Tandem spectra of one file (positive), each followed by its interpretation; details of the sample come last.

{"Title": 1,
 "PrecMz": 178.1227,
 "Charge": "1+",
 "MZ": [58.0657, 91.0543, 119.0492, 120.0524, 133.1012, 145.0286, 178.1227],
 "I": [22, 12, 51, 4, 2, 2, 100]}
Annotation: Composition C11H16NO+; not identified further. Class: Benzene and substituted derivatives. Confidence 1.00. It comes off at 152 s.
Candidates for C11H16NO [M]+, with the chance of each: (3-formylphenyl)methyl-trimethylazanium, C[N+](C)(C)Cc1cccc(C=O)c1, p=0.34; (2-formylphenyl)methyl-trimethylazanium, C[N+](C)(C)Cc1ccccc1C=O, p=0.27; trimethyl(phenacyl)azanium, C[N+](C)(C)CC(=O)c1ccccc1, p=0.16; (4-formylphenyl)methyl-trimethylazanium, C[N+](C)(C)Cc1ccc(C=O)cc1, p=0.04; not listed, p=0.19
Annotated peaks: 58.0657 C3H8N+; 91.0543 C7H7+ (loss of C4H9NO); 119.0492 C8H7O+ (loss of C3H9N); 178.1227 C11H16NO+ precursor

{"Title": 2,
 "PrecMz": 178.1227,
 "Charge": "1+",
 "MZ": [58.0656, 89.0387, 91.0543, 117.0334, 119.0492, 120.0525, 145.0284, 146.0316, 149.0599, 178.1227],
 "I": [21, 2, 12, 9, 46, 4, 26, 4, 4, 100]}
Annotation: Composition C11H16NO+; not identified further. Confidence 1.00. It comes off at 207 s.
Candidates for C11H16NO [M]+, with the chance of each: (2-formylphenyl)methyl-trimethylazanium, C[N+](C)(C)Cc1ccccc1C=O, p=0.16; trimethyl(phenacyl)azanium, C[N+](C)(C)CC(=O)c1ccccc1, p=0.09; (3-formylphenyl)methyl-trimethylazanium, C[N+](C)(C)Cc1cccc(C=O)c1, p=0.06; not listed, p=0.69
Annotated peaks: 58.0656 C3H8N+; 89.0387 C7H5+ (loss of C4H11NO); 91.0543 C7H7+ (loss of C4H9NO); 119.0492 C8H7O+ (loss of C3H9N); 178.1227 C11H16NO+ precursor

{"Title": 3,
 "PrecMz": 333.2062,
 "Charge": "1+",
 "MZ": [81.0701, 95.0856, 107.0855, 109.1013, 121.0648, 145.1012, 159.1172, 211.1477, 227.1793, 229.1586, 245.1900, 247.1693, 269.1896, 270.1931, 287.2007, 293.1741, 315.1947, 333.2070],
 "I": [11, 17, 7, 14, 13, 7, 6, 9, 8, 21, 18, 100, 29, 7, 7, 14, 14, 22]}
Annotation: Composition C20H29O4+; not identified further. Confidence 1.00. It comes off at 207 s.
Annotated peaks: 81.0701 C6H9+; 95.0856 C7H11+; 107.0855 C8H11+; 109.1013 C8H13+; 121.0648 C8H9O+; 145.1012 C11H13+; 159.1172 C12H15+; 211.1477 C16H19+; 227.1793 C17H23+; 229.1586 C16H21O+; 245.1900 C17H25O+ (loss of C3H4O3); 247.1693 C16H23O2+ (loss of C4H6O2); 269.1896 C19H25O+ (loss of CH2O2 + H2O); 287.2007 C19H27O2+ (loss of CH2O2); 293.1741 C17H25O4+ (loss of C3H4); 315.1947 C20H27O3+ (loss of H2O); 333.2070 C20H29O4+ precursor

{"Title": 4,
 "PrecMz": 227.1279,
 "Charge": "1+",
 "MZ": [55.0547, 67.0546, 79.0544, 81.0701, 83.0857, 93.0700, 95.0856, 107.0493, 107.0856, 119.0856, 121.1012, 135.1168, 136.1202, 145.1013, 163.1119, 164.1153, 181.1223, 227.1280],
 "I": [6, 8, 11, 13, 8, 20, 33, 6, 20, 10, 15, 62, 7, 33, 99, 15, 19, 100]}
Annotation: Composition C12H19O4+; not identified further. Confidence 1.00. It comes off at 200 s.
Annotated peaks: 55.0547 C4H7+; 67.0546 C5H7+; 79.0544 C6H7+; 81.0701 C6H9+; 83.0857 C6H11+; 93.0700 C7H9+; 95.0856 C7H11+; 107.0493 C7H7O+; 107.0856 C8H11+; 119.0856 C9H11+; 135.1168 C10H15+ (loss of C2H4O4); 145.1013 C11H13+ (loss of CH6O4); 163.1119 C11H15O+ (loss of CH2O2 + H2O); 181.1223 C11H17O2+ (loss of CH2O2); 227.1280 C12H19O4+ precursor

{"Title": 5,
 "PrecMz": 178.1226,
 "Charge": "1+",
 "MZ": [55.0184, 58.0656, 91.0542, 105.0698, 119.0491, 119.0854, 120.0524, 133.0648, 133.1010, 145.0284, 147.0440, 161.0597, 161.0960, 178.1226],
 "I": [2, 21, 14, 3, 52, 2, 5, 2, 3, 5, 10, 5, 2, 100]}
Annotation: Composition C11H16NO+; not identified further. Confidence 1.00. It comes off at 162 s.
Candidates for C11H16NO [M]+, with the chance of each: (2-formylphenyl)methyl-trimethylazanium, C[N+](C)(C)Cc1ccccc1C=O, p=0.16; trimethyl(phenacyl)azanium, C[N+](C)(C)CC(=O)c1ccccc1, p=0.09; (3-formylphenyl)methyl-trimethylazanium, C[N+](C)(C)Cc1cccc(C=O)c1, p=0.06; not listed, p=0.69
Annotated peaks: 55.0184 C3H3O+; 58.0656 C3H8N+; 91.0542 C7H7+ (loss of C4H9NO); 105.0698 C8H9+ (loss of C3H7NO); 119.0491 C8H7O+ (loss of C3H9N); 119.0854 C9H11+ (loss of C2H5NO); 133.0648 C9H9O+ (loss of C2H7N); 161.0960 C11H13O+ (loss of NH3); 178.1226 C11H16NO+ precursor

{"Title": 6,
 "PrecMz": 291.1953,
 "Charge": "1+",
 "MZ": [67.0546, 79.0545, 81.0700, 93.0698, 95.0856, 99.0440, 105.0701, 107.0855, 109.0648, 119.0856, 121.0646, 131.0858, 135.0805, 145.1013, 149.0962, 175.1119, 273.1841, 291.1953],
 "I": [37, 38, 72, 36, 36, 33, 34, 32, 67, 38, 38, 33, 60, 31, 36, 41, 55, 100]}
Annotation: Precursor ion composition C18H27O3+; no structure assigned. It comes off at 178 s.
Annotated peaks: 67.0546 C5H7+; 79.0545 C6H7+; 81.0700 C6H9+; 93.0698 C7H9+; 95.0856 C7H11+; 99.0440 C5H7O2+; 105.0701 C8H9+; 107.0855 C8H11+; 109.0648 C7H9O+; 119.0856 C9H11+; 121.0646 C8H9O+; 131.0858 C10H11+; 135.0805 C9H11O+; 145.1013 C11H13+; 149.0962 C10H13O+; 175.1119 C12H15O+; 273.1841 C18H25O2+ (loss of H2O); 291.1953 C18H27O3+ precursor

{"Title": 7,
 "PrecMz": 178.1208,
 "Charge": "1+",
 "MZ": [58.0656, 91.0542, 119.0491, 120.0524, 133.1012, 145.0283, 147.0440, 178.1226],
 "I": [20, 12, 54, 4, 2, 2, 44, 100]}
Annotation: Ion C11H16NO+, likely [M+H]+ of C11H15NO; structure open. Confidence 0.91. It comes off at 196 s.
Annotated peaks: 58.0656 C3H8N+; 91.0542 C7H7+ (loss of C4H9NO); 119.0491 C8H7O+ (loss of C3H9N); 178.1226 C11H16NO+ precursor

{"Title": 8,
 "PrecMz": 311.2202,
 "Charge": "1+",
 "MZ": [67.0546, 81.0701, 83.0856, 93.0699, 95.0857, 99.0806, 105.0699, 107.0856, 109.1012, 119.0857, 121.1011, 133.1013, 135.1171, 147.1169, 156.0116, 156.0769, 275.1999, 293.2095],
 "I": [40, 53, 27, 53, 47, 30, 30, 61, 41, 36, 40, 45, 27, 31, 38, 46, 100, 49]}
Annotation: Composition C18H31O4+; not identified further. Class: Fatty Acyls. Confidence 1.00. It comes off at 202 s.
Annotated peaks: 67.0546 C5H7+; 81.0701 C6H9+; 83.0856 C6H11+; 93.0699 C7H9+; 95.0857 C7H11+; 99.0806 C6H11O+; 105.0699 C8H9+; 107.0856 C8H11+; 109.1012 C8H13+; 119.0857 C9H11+; 135.1171 C10H15+; 147.1169 C11H15+; 275.1999 C18H27O2+ (loss of 2 H2O); 293.2095 C18H29O3+ (loss of H2O)

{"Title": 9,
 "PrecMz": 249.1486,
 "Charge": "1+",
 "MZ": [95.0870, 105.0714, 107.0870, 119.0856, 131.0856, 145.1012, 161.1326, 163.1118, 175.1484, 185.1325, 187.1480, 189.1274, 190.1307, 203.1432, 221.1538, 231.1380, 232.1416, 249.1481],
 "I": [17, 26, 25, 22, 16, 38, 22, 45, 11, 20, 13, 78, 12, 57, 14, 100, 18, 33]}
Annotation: Composition C15H21O3+; not identified further. Confidence 1.00. It comes off at 149 s.
Annotated peaks: 119.0856 C9H11+; 131.0856 C10H11+; 145.1012 C11H13+; 161.1326 C12H17+ (loss of C3H4O3); 163.1118 C11H15O+ (loss of C4H6O2); 175.1484 C13H19+ (loss of C2H2O3); 185.1325 C14H17+ (loss of CH2O2 + H2O); 187.1480 C14H19+ (loss of CH2O3); 189.1274 C13H17O+ (loss of C2H4O2); 203.1432 C14H19O+ (loss of CH2O2); 221.1538 C14H21O2+ (loss of CO); 231.1380 C15H19O2+ (loss of H2O); 249.1481 C15H21O3+ precursor

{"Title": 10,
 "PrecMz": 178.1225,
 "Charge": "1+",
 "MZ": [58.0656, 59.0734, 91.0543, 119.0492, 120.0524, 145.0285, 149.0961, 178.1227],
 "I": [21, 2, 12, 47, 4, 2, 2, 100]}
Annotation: Composition C11H16NO+; not identified further. Confidence 1.00. It comes off at 173 s.
Candidates for C11H16NO [M]+, with the chance of each: (3-formylphenyl)methyl-trimethylazanium, C[N+](C)(C)Cc1cccc(C=O)c1, p=0.34; (2-formylphenyl)methyl-trimethylazanium, C[N+](C)(C)Cc1ccccc1C=O, p=0.27; trimethyl(phenacyl)azanium, C[N+](C)(C)CC(=O)c1ccccc1, p=0.16; (4-formylphenyl)methyl-trimethylazanium, C[N+](C)(C)Cc1ccc(C=O)cc1, p=0.04; not listed, p=0.19
Annotated peaks: 58.0656 C3H8N+; 91.0543 C7H7+ (loss of C4H9NO); 119.0492 C8H7O+ (loss of C3H9N); 149.0961 C10H13O+ (loss of CH3N); 178.1227 C11H16NO+ precursor

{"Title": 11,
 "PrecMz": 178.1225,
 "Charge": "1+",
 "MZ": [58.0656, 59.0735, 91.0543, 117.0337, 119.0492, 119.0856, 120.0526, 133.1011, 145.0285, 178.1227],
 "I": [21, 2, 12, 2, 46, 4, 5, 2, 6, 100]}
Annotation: Composition C11H16NO+; not identified further. Confidence 1.00. It comes off at 141 s.
Candidates for C11H16NO [M]+, with the chance of each: (3-formylphenyl)methyl-trimethylazanium, C[N+](C)(C)Cc1cccc(C=O)c1, p=0.34; (2-formylphenyl)methyl-trimethylazanium, C[N+](C)(C)Cc1ccccc1C=O, p=0.27; trimethyl(phenacyl)azanium, C[N+](C)(C)CC(=O)c1ccccc1, p=0.16; (4-formylphenyl)methyl-trimethylazanium, C[N+](C)(C)Cc1ccc(C=O)cc1, p=0.04; not listed, p=0.19
Annotated peaks: 58.0656 C3H8N+; 91.0543 C7H7+ (loss of C4H9NO); 119.0492 C8H7O+ (loss of C3H9N); 119.0856 C9H11+ (loss of C2H5NO); 178.1227 C11H16NO+ precursor

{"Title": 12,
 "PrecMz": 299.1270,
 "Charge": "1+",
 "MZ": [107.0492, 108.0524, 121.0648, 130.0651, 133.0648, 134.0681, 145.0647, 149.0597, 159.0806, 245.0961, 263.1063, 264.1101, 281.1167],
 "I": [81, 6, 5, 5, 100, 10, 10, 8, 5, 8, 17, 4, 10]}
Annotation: Enterolactone, C18H18O4, [M+H]+, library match (level 2). SMILES O=C1OCC(Cc2cccc(O)c2)C1Cc1cccc(O)c1. Compound class: Furanoid lignans. It comes off at 184 s.
Annotated peaks: 107.0492 C7H7O+; 121.0648 C8H9O+; 133.0648 C9H9O+; 145.0647 C10H9O+; 149.0597 C9H9O2+; 159.0806 C11H11O+; 245.0961 C18H13O+ (loss of 3 H2O); 263.1063 C18H15O2+ (loss of 2 H2O); 281.1167 C18H17O3+ (loss of H2O)

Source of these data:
Species: Mus musculus
Instrument: Q Exactive
Study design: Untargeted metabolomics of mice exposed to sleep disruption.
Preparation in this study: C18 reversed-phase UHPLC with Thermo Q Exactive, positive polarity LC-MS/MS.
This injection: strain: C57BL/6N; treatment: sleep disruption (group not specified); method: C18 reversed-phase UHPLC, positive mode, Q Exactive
Dataset: ONR MouseStudy
Accession: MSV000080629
